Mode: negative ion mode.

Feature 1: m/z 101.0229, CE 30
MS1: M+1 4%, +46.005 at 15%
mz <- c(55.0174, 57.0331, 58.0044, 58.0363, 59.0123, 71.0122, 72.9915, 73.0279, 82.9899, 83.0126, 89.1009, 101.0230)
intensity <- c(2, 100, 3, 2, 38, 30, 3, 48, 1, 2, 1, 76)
annotation <- c(NA, "C3H5O- (loss of CO2)", NA, NA, "C2H3O2- (loss of C2H2O)", "C3H3O2- (loss of CH2O)", NA, "C3H5O2- (loss of CO)", NA, NA, NA, "C4H5O3- precursor")
Annotation?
Ion formula C4H5O3-; adduct and structure open. Estimated probability 1.00. Retention 178 s.

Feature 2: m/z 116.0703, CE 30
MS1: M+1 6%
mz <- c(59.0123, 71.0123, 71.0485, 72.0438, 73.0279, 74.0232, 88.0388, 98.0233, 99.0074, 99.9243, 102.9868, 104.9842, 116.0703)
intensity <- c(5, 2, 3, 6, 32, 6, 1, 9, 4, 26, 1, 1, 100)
annotation <- c("C2H3O2- (loss of C3H7N)", "C3H3O2- (loss of C2H7N)", "C4H7O- (loss of CH3NO)", "C3H6NO- (loss of C2H4O)", "C3H5O2- (loss of C2H5N)", "C2H4NO2- (loss of C3H6)", NA, NA, NA, NA, NA, NA, "C5H10NO2- precursor")
Which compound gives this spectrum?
C5H10NO2-; most likely C5H11NO2 as [M-H]-. No structure assigned. Likely class: Carboxylic acids and derivatives. Estimated probability 0.98. Retention 178 s.
Chance of each structure for C5H11NO2 [M-H]-: VALINE, CC(C)C(N)C(=O)O: 10%; none of these: 90%

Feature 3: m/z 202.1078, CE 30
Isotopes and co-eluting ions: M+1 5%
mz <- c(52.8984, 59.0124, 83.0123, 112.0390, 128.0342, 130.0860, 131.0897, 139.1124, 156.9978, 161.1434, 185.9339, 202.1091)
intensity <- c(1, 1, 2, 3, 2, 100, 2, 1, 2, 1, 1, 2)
annotation <- c(NA, NA, NA, NA, NA, "C6H12NO2- (loss of C3H4O2)", NA, NA, NA, NA, NA, NA)
Which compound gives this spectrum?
C9H16NO4-; most likely C9H17NO4 as [M-H]-. No structure assigned. Likely class: Carboxylic acids and derivatives. Estimated probability 0.97. Retention 181 s.
Chance of each structure for C9H17NO4 [M-H]-: 2-(2-carboxyethylamino)-4-methylpentanoic acid, CC(C)CC(NCCC(=O)O)C(=O)O: 10%; 2-(2-carboxyethylamino)-3-methylpentanoic acid, CCC(C)C(NCCC(=O)O)C(=O)O: 4%; none of these: 86%

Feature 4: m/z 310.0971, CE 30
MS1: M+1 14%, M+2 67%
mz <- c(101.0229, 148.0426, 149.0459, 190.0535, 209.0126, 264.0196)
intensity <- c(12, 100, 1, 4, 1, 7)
annotation <- c("C4H5O3-", "C5H10NO2S-", NA, NA, NA, NA)
Annotation?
C11H20NO7S-; most likely C11H21NO7S as [M-H]-. No structure assigned. Estimated probability 0.97. Retention 182 s.

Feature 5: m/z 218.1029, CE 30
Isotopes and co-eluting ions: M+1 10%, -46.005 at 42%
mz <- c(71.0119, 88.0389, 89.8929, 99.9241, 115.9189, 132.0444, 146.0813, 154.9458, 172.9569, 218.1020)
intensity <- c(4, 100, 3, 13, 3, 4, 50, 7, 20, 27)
annotation <- c(NA, "C3H6NO2-", NA, NA, NA, NA, "C6H12NO3- (loss of C3H4O2)", NA, NA, "C9H16NO5- precursor")
Which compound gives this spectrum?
Ion formula C9H16NO5-; adduct and structure open. Likely class: Organooxygen compounds. Estimated probability 1.00. Retention 182 s.

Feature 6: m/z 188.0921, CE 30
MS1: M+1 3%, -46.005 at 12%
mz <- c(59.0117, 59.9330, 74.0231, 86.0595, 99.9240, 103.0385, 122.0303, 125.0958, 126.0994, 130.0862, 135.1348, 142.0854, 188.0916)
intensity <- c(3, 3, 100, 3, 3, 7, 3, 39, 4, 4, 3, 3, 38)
annotation <- c(NA, NA, "C2H4NO2-", NA, NA, "C4H7O3- (loss of C4H7NO)", NA, NA, NA, "C6H12NO2- (loss of C2H2O2)", NA, NA, "C8H14NO4- precursor")
Best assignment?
Best ion formula, uncertain: C8H14NO4-. Likely class: Carboxylic acids and derivatives. Estimated probability 0.65. Retention 195 s.

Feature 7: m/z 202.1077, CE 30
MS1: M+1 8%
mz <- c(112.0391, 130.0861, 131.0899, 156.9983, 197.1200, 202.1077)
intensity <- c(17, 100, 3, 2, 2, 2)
annotation <- c("C5H6NO2- (loss of C4H10O2)", "C6H12NO2- (loss of C3H4O2)", NA, NA, NA, "C9H16NO4- precursor")
Which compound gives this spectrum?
C9H16NO4-; most likely C9H17NO4 as [M-H]-. No structure assigned. Likely class: Carboxylic acids and derivatives. Estimated probability 0.99. Retention 235 s.
Chance of each structure for C9H17NO4 [M-H]-: 2-(2-carboxyethylamino)-4-methylpentanoic acid, CC(C)CC(NCCC(=O)O)C(=O)O: 6%; 2-(2-carboxyethylamino)-3-methylpentanoic acid, CCC(C)C(NCCC(=O)O)C(=O)O: 3%; 3-hydroxypropionyl leucine, CC(C)CC(NC(=O)CCO)C(=O)O: 3%; none of these: 88%

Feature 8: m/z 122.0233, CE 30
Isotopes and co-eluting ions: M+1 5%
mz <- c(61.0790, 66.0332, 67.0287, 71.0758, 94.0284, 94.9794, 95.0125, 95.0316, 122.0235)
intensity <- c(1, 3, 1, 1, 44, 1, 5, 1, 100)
annotation <- c(NA, "C4H4N- (loss of C2O2)", NA, NA, "C5H4NO- (loss of CO)", NA, "C5H3O2- (loss of HCN)", NA, "C6H4NO2- precursor")
Annotation?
C6H4NO2-; most likely C6H5NO2 as [M-H]-. No structure assigned. Estimated probability 0.89. Retention 248 s.

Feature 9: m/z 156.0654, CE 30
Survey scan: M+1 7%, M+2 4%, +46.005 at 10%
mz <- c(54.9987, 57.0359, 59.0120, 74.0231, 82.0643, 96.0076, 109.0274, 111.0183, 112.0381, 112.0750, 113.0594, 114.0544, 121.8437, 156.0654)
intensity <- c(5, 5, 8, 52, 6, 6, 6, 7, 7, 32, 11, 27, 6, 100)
annotation <- c(NA, "C3H5O- (loss of C4H5NO2)", "C2H3O2- (loss of C5H7NO)", "C2H4NO2- (loss of C5H6O)", "C5H8N- (loss of C2H2O3)", "C4H2NO2- (loss of C3H8O)", "C6H5O2- (loss of CH5NO)", NA, "C5H6NO2- (loss of C2H4O)", "C6H10NO- (loss of CO2)", "C6H9O2- (loss of HNCO)", "C5H8NO2- (loss of C2H2O)", NA, "C7H10NO3- precursor")
Annotation?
Best ion formula, uncertain: C7H10NO3-. Estimated probability 0.67. Retention 275 s.
Chance of each structure for C7H11NO3 [M-H]-: CC(C)=CC(=O)NCC(=O)O: 13%; Tiglylglycine, CC=C(C)C(=O)NCC(=O)O: 8%; none of these: 79%

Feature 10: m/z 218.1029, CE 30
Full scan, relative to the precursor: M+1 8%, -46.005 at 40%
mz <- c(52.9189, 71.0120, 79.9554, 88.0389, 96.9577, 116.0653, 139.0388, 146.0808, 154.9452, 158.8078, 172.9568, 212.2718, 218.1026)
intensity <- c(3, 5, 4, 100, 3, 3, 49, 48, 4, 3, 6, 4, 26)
annotation <- c(NA, "C3H3O2-", NA, "C3H6NO2-", NA, NA, "C7H7O3- (loss of C2H9NO2)", "C6H12NO3- (loss of C3H4O2)", NA, NA, NA, NA, "C9H16NO5- precursor")
Identity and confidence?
Ion formula C9H16NO5-; adduct and structure open. Estimated probability 1.00. Retention 299 s.

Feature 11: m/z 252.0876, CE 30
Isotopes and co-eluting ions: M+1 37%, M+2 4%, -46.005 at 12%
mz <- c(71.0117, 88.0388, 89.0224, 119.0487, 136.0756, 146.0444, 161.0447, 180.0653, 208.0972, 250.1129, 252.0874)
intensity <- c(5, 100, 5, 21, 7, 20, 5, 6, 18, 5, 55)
annotation <- c("C3H3O2-", "C3H6NO2-", NA, "C8H7O-", "C8H10NO-", "C5H8NO4- from *C(N=C(O)C(C)O)C(=O)O", NA, "C9H10NO3- (loss of C3H4O2)", "C11H14NO3- (loss of CO2)", NA, "C12H14NO5- precursor")
Identity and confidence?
Level 2: N-Lactoyl-tyrosine (N-Lac-Tyr) | C12H15NO5 | [M-H]- | CC(O)C(O)=NC(Cc1ccc(O)cc1)C(=O)O. (Carboxylic acids and derivatives). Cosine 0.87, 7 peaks. Retention 306 s.

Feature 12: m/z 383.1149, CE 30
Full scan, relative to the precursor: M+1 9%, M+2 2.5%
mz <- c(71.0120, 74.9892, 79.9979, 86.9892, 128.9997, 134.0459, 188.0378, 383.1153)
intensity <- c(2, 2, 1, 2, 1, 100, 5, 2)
annotation <- c("C3H3O2-", "C2H3OS-", NA, "C3H3OS-", "C5H5O2S-", NA, "C7H10NO3S-", NA)
What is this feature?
[M-H]- of S-adenosylhomocysteine (C14H20N6O5S); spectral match. Nc1ncnc2c1ncn2C1OC(CSCCC(N)C(=O)O)C(O)C1O. Class: Nucleosides, nucleotides, and analogues / 5-deoxyribonucleosides. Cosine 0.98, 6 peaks. Retention 307 s.

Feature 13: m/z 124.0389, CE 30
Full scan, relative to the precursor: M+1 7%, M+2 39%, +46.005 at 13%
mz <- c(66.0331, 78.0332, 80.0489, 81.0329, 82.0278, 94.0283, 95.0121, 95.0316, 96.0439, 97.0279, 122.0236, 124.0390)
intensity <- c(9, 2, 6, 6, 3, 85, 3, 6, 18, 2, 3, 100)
annotation <- c("C4H4N- (loss of C2H2O2)", NA, "C5H6N- (loss of CO2)", "C5H5O- (loss of HNCO)", NA, "C5H4NO- (loss of CH2O)", NA, NA, "C5H6NO- (loss of CO)", NA, NA, "C6H6NO2- precursor")
Best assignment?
C6H6NO2-; most likely C6H7NO2 as [M-H]-. No structure assigned. Likely class: Organooxygen compounds. Estimated probability 0.97. Retention 317 s.
Chance of each structure for C6H7NO2 [M-H]-: 5-(hydroxymethyl)-1H-pyrrole-2-carbaldehyde, O=Cc1ccc(CO)[nH]1: 12%; 4-(hydroxymethyl)-1H-pyrrole-2-carbaldehyde, O=Cc1cc(CO)c[nH]1: 12%; 3-(hydroxymethyl)-1H-pyrrole-2-carbaldehyde, O=Cc1[nH]ccc1CO: 9%; none of these: 67%

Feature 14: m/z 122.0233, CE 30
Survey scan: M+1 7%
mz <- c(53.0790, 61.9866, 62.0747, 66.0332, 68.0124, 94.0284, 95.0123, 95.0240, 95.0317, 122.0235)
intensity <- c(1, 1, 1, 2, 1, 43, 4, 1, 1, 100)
annotation <- c(NA, NA, NA, NA, NA, "C5H4NO- (loss of CO)", "C5H3O2- (loss of HCN)", NA, NA, "C6H4NO2- precursor")
Best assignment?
C6H4NO2-; most likely C6H5NO2 as [M-H]-. No structure assigned. Estimated probability 0.89. Retention 318 s.

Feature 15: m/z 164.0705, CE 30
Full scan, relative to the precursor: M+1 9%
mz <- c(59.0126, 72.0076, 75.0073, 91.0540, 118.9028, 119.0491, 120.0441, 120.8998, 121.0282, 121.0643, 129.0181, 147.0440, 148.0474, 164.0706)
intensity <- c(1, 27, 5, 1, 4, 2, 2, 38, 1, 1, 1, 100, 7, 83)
annotation <- c(NA, "C2H2NO2- (loss of C7H8)", NA, NA, NA, NA, NA, NA, NA, NA, NA, "C9H7O2- (loss of NH3)", NA, "C9H10NO2- precursor")
Which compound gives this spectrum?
[M-H]- of C9H11NO2: Phenylalanine, NC(Cc1ccccc1)C(=O)O, or an isomer much like it. Likely class: Carboxylic acids and derivatives. Estimated probability 0.92. Retention 321 s.
Chance of each structure for C9H11NO2 [M-H]-: Phenylalanine, NC(Cc1ccccc1)C(=O)O: 46%; none of these: 54%

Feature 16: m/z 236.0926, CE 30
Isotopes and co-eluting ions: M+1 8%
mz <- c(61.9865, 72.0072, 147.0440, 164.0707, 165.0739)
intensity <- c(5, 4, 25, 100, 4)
annotation <- c(NA, "C2H2NO2-", "C9H7O2- (loss of C3H7NO2)", "C9H10NO2- (loss of C3H4O2)", NA)
Best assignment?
C12H14NO4-; most likely C12H15NO4 as [M-H]-. No structure assigned. Likely class: Carboxylic acids and derivatives. Estimated probability 0.99. Retention 340 s.
Chance of each structure for C12H15NO4 [M-H]-: 2-(2-carboxyethylamino)-3-phenylpropanoic acid, O=C(O)CCNC(Cc1ccccc1)C(=O)O (in silico): 15%; 3-hydroxypropionyl phenylalanine, O=C(CCO)NC(Cc1ccccc1)C(=O)O: 4%; none of these: 81%

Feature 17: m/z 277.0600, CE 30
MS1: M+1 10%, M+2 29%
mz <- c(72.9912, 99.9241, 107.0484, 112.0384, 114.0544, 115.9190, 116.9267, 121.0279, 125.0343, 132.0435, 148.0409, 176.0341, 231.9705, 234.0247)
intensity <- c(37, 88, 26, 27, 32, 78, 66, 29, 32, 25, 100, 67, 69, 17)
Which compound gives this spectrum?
No annotation. Retention 343 s.

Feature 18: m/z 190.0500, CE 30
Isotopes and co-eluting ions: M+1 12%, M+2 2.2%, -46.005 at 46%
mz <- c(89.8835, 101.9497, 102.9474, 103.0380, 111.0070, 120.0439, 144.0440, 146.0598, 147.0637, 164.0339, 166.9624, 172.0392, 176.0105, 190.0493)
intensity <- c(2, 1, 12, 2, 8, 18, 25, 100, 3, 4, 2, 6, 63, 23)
annotation <- c(NA, NA, NA, NA, "C5H3O3- (loss of C5H5N)", "C7H6NO- (loss of C3H2O2)", "C9H6NO- (loss of CH2O2)", "C9H8NO- (loss of CO2)", NA, NA, NA, "C10H6NO2- (loss of H2O)", NA, "C10H8NO3- precursor")
What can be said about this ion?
Ion formula C10H8NO3-; adduct and structure open. Estimated probability 1.00. Retention 344 s.

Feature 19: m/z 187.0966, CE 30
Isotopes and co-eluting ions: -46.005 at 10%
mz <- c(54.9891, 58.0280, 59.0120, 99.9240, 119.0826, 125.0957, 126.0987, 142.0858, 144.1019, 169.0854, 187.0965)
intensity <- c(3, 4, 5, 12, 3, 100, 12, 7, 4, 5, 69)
annotation <- c(NA, NA, "C2H3O2-", NA, NA, "C8H13O- (loss of CH2O3)", NA, NA, NA, "C9H13O3- (loss of H2O)", "C9H15O4- precursor")
What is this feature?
Ion formula C9H15O4-; adduct and structure open. Likely class: Fatty Acyls. Estimated probability 1.00. Retention 349 s.

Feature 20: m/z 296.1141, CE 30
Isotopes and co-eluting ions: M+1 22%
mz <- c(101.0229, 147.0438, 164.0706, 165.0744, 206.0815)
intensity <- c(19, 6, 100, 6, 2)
annotation <- c("C4H5O3-", "C9H7O2-", "C9H10NO2-", NA, NA)
Best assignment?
C14H18NO6-; most likely C14H19NO6 as [M-H]-. No structure assigned. Likely class: Carboxylic acids and derivatives. Estimated probability 0.98. Retention 349 s.
Chance of each structure for C14H19NO6 [M-H]-: O=C(O)C(Cc1ccccc1)NC1OC(CO)C(O)C1O: 25%; O=C(O)C(Cc1ccccc1)NCC(=O)C(O)C(O)CO: 15%; O=C(O)C(Cc1ccccc1)NCC1(O)OCC(O)C1O: 9%; O=C(O)C(Cc1ccccc1)NC1OCC(O)C(O)C1O (in silico): 4%; none of these: 47%

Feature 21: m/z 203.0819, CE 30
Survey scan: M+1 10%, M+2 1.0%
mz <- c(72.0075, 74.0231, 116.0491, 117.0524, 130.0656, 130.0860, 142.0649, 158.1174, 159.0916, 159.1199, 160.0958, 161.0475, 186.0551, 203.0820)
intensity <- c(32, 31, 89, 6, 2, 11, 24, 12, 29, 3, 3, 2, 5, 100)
annotation <- c("C2H2NO2-", "C2H4NO2- glycinate", "C8H6N- from *c1c[nH]c2ccccc12", NA, "C9H8N- from *Cc1c[nH]c2ccccc12", NA, "C10H8N- (loss of CH3NO2)", NA, "C10H11N2- (loss of CO2)", NA, NA, NA, "C11H8NO2- (loss of NH3)", "C11H11N2O2- precursor")
Which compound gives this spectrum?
Putatively Tryptophan (C11H12N2O2, [M-H]-): NC(Cc1c[nH]c2ccccc12)C(=O)O. Class: Organoheterocyclic compounds / Indoles and derivatives. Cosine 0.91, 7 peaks. Retention 375 s.

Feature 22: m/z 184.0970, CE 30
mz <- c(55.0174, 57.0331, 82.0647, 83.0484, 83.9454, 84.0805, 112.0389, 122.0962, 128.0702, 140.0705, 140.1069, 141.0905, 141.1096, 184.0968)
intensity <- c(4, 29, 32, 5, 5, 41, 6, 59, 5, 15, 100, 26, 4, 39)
annotation <- c(NA, "C3H5O-", "C5H8N-", "C5H7O-", NA, "C5H10N-", "C5H6NO2- (loss of C4H8O)", "C8H12N- (loss of CH2O3)", "C6H10NO2- (loss of C3H4O)", "C7H10NO2- (loss of C2H4O)", "C8H14NO- (loss of CO2)", "C8H13O2- (loss of HNCO)", NA, "C9H14NO3- precursor")
Identity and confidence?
Ion formula C9H14NO3-; adduct and structure open. Estimated probability 1.00. Retention 378 s.

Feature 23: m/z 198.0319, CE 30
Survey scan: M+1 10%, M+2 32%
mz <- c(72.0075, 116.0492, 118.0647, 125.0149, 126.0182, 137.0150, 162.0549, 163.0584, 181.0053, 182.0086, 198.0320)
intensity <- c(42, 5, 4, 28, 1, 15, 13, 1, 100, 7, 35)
annotation <- c("C2H2NO2-", "C8H6N- (loss of CH3ClO2)", "C8H8N- (loss of CHClO2)", "C7H6Cl- (loss of C2H3NO2)", NA, "C8H6Cl- (loss of CH3NO2)", "C9H8NO2- (loss of HCl)", NA, "C9H6ClO2- (loss of NH3)", NA, "C9H9ClNO2- precursor")
Annotation?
Ion formula C9H9ClNO2-; adduct and structure open. Likely class: Carboxylic acids and derivatives. Estimated probability 1.00. Retention 385 s.

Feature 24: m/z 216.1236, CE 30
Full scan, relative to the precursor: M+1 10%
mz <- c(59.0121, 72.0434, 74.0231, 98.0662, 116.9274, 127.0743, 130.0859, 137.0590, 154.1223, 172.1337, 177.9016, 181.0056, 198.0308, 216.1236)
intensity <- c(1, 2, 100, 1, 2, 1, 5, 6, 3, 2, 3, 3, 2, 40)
annotation <- c(NA, NA, "C2H4NO2-", NA, NA, NA, "C6H12NO2- (loss of C4H6O2)", "C8H9O2- (loss of C2H9NO2)", NA, NA, NA, NA, NA, "C10H18NO4- precursor")
Annotation?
C10H18NO4-; most likely C10H19NO4 as [M-H]-. No structure assigned. Likely class: Carboxylic acids and derivatives. Estimated probability 0.96. Retention 386 s.
Chance of each structure for C10H19NO4 [M-H]-: 2-(7-hydroxyoctanoylamino)acetic acid, CC(O)CCCCCC(=O)NCC(=O)O (in silico): 21%; none of these: 79%

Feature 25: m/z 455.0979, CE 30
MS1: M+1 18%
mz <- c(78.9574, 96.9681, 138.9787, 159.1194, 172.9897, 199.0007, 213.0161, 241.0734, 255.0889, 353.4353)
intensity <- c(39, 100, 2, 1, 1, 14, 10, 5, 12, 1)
annotation <- c("O3P- metaphosphate", "H2O4P- dihydrogen phosphate", NA, NA, NA, NA, NA, NA, NA, NA)
Best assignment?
Level 2: flavin mononucleotide | C17H21N4O9P | [M-H]- | Cc1cc2nc3c(=O)[nH]c(=O)nc-3n(CC(O)C(O)C(O)COP(=O)(O)O)c2cc1C. (Nucleosides, nucleotides, and analogues / Flavin nucleotides). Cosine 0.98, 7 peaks. Retention 390 s.

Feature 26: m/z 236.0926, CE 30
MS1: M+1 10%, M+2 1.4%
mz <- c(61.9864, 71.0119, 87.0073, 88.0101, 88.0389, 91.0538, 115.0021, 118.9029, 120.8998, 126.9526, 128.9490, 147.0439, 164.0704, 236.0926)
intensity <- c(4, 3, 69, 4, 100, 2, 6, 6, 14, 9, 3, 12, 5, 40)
annotation <- c(NA, NA, "C3H3O3-", NA, "C3H6NO2-", NA, "C4H3O4-", NA, NA, NA, NA, "C9H7O2- (loss of C3H7NO2)", "C9H10NO2- (loss of C3H4O2)", "C12H14NO4- precursor")
Identity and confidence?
C12H14NO4-; most likely C12H15NO4 as [M-H]-. No structure assigned. Likely class: Carboxylic acids and derivatives. Estimated probability 0.95. Retention 404 s.
Chance of each structure for C12H15NO4 [M-H]-: N-lactoyl-phenylalanine, CC(O)C(=O)NC(Cc1ccccc1)C(=O)O: 23%; 2-[(2-methoxyacetyl)amino]-3-phenylpropanoic acid, COCC(=O)NC(Cc1ccccc1)C(=O)O: 5%; 1-carboxyethylphenylalanine, CC(NC(Cc1ccccc1)C(=O)O)C(=O)O: 4%; none of these: 68%

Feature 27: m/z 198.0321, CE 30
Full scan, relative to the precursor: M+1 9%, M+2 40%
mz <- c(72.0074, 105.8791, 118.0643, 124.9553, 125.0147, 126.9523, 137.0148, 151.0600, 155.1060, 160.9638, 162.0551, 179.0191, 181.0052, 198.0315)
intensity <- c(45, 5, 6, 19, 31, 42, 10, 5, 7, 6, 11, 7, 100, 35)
annotation <- c("C2H2NO2-", NA, "C8H8N- (loss of CHClO2)", NA, "C7H6Cl- (loss of C2H3NO2)", NA, "C8H6Cl- (loss of CH3NO2)", NA, NA, NA, "C9H8NO2- (loss of HCl)", NA, "C9H6ClO2- (loss of NH3)", "C9H9ClNO2- precursor")
What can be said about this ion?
Ion formula C9H9ClNO2-; adduct and structure open. Likely class: Carboxylic acids and derivatives. Estimated probability 1.00. Retention 409 s.

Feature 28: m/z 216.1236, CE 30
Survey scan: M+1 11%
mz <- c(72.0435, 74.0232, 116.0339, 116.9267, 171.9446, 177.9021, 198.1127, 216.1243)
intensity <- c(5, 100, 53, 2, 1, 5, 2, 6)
annotation <- c("C3H6NO-", "C2H4NO2-", "C4H6NO3-", NA, NA, NA, NA, "C10H18NO4- precursor")
Identity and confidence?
C10H18NO4-; most likely C10H19NO4 as [M-H]-. No structure assigned. Likely class: Carboxylic acids and derivatives. Estimated probability 1.00. Retention 455 s.
Chance of each structure for C10H19NO4 [M-H]-: 2-(3-hydroxyoctanoylamino)acetic acid, CCCCCC(O)CC(=O)NCC(=O)O (in silico): 15%; none of these: 85%

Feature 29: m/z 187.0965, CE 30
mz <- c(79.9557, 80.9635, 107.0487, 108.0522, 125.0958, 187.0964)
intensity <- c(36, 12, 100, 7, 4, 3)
annotation <- c(NA, NA, "C7H7O- (loss of C2H8O3)", NA, "C8H13O- (loss of CH2O3)", "C9H15O4- precursor")
Best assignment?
C9H15O4-; most likely C9H16O4 as [M-H]-. No structure assigned. Likely class: Fatty Acyls. Estimated probability 0.96. Retention 475 s.
Chance of each structure for C9H16O4 [M-H]-: 3,4-dimethylheptanedioic acid, CC(CCC(=O)O)C(C)CC(=O)O: 9%; Azelaic acid, O=C(O)CCCCCCCC(=O)O: 5%; none of these: 86%

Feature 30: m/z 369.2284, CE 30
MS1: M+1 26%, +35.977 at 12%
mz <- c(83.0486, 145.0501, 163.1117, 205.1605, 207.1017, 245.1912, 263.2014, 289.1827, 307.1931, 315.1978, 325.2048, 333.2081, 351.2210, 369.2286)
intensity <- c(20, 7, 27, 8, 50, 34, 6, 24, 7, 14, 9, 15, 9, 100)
annotation <- c("C5H7O-", NA, "C11H15O-", NA, "C12H15O3-", "C17H25O-", "C17H27O2-", NA, NA, NA, NA, NA, NA, "C20H33O6- precursor")
What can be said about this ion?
Putatively 6-keto-PGF1a (C20H34O6, [M-H]-): CCCCCC(O)C=CC1C(O)CC(O)C1CC(=O)CCCCC(=O)O. Class: Lipids and lipid-like molecules / Fatty Acyls. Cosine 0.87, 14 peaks. Retention 517 s.

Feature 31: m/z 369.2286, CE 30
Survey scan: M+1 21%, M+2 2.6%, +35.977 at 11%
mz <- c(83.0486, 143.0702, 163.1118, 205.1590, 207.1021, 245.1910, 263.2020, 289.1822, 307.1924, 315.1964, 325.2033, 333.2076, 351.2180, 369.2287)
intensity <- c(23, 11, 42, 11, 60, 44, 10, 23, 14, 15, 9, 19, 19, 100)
annotation <- c("C5H7O-", "C7H11O3- from *CC(=O)CCCCC(=O)O", "C11H15O-", "C14H21O-", "C12H15O3-", "C17H25O-", "C17H27O2-", NA, NA, "C20H27O3- (loss of 3 H2O)", NA, "C20H29O4- (loss of 2 H2O)", "C20H31O5- (loss of H2O)", "C20H33O6- precursor")
What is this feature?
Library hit: 6-keto-PGF1a; C20H34O6; [M-H]-; CCCCCC(O)C=CC1C(O)CC(O)C1CC(=O)CCCCC(=O)O. (Lipids and lipid-like molecules > Fatty Acyls). Retention 540 s.

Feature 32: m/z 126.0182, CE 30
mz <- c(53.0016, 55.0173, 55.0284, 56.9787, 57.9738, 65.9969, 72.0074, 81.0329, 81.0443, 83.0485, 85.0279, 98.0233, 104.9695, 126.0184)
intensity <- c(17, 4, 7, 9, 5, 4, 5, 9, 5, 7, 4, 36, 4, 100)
annotation <- c("C3HO- (loss of C2H3NO2)", "C3H3O- (loss of C2HNO2)", NA, NA, NA, "C3NO- (loss of C2H4O2)", "C2H2NO2- (loss of C3H2O)", NA, NA, NA, NA, "C4H4NO2- (loss of CO)", NA, "C5H4NO3- precursor")
Identity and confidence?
Ion formula C5H4NO3-; adduct and structure open. Estimated probability 0.90. Retention 610 s.

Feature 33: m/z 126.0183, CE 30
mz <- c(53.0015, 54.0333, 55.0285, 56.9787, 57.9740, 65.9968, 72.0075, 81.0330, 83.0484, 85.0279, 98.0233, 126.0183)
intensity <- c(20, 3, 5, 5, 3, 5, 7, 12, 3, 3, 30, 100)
annotation <- c("C3HO- (loss of C2H3NO2)", "C3H4N- (loss of C2O3)", NA, NA, NA, "C3NO- (loss of C2H4O2)", "C2H2NO2- (loss of C3H2O)", NA, NA, NA, "C4H4NO2- (loss of CO)", "C5H4NO3- precursor")
Which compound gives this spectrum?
Ion formula C5H4NO3-; adduct and structure open. Estimated probability 0.90. Retention 656 s.

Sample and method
Source: Mus musculus
Acquired on: Thermo Q Exactive Orbitrap
Preparation in this study: 20 mg kidney homogenized in cold methanol with 2-chlorophenylalanine, filtered; HSS T3 reversed-phase UPLC, Q Exactive Orbitrap, positive and negative modes.
Run details: material: kidney; time: day 21 after surgery; strain: C57BL/6; method: negative mode; treatment: unilateral ischemia-reperfusion (UIR)
Dataset: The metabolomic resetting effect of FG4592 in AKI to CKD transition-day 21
